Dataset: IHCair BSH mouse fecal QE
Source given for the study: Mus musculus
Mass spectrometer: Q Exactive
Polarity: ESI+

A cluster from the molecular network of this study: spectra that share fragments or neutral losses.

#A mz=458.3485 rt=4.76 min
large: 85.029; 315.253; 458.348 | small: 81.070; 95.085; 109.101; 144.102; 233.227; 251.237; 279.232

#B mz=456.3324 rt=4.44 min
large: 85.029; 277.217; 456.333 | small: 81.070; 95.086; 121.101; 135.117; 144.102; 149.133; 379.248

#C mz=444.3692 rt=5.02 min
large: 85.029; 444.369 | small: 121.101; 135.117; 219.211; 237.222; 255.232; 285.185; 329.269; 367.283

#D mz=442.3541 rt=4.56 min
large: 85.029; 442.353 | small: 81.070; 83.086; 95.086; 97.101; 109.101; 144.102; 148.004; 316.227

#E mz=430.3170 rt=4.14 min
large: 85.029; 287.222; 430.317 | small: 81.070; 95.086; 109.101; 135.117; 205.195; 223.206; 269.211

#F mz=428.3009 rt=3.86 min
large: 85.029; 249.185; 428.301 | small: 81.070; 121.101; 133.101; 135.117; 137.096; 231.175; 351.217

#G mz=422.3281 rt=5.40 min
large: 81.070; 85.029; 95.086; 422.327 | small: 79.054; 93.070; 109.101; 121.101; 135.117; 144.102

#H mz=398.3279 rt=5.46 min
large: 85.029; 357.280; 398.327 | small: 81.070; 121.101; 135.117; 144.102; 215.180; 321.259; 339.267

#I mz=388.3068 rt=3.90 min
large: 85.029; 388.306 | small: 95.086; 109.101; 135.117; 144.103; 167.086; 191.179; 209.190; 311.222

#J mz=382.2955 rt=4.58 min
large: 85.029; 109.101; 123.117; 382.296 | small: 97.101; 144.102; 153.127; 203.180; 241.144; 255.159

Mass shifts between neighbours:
D vs I: delta m/z 54.047, +C4H6
B vs I: delta m/z 68.026, +C4H4O
A vs I: delta m/z 70.042, +C4H6O
E vs I: delta m/z 42.010, +C2H2O
C vs I: delta m/z 56.062, +C4H8
F vs I: delta m/z 39.994, +C2O
D vs G: delta m/z 20.026, +H4O
D vs J: delta m/z 60.059, +C3H8O
D vs H: delta m/z 44.026, +C2H4O

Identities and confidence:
I: Fragments: 311.222 C18H31O4+, 85.029 C4H5O2+. acylcarnitine; CAR 14:0;O; C21H41NO5; [M+H]+.
D: Peaks explained: 95.086 C7H11+, 85.029 C4H5O2+. acylcarnitine; CAR 18:1;O; C25H47NO5; [M+H]+. Only the carbons, unsaturation and extra oxygens of the chain are known.
B: Fragments: 277.217 C18H29O2+, 121.101 C9H13+, 85.029 C4H5O2+. Fragments are those of a acylcarnitine. Mass fits CAR 18:2;O2, C25H45NO6, as [M+H]+.
A: Lipid: CAR 18:1;O2 (C25H47NO6, [M+H]+). Only the carbons, unsaturation and extra oxygens of the chain are known.
E: Fragment formulas: 287.222 C16H31O4+, 205.195 C15H25+, 85.029 C4H5O2+. acylcarnitine; CAR 16:1;O2; C23H43NO6; [M+H]+. Only the carbons, unsaturation and extra oxygens of the chain are known.
C: [M+H]+ of CAR 18:0;O, C25H49NO5 (rule-based lipid annotation). The places of the oxygens and of any double bond are not determined.
F: Peaks explained: 351.217 C20H31O5+, 249.185 C16H25O2+, 121.101 C9H13+, 85.029 C4H5O2+. Lipid: CAR 16:2;O2 (C23H41NO6, [M+H]+).
G: Ion formula C25H44NO4+; adduct and structure open.
J: Ion formula C22H40NO4+; adduct and structure open.
H: Likely formula C23H44NO4 ([M]+, ion C23H44NO4+).
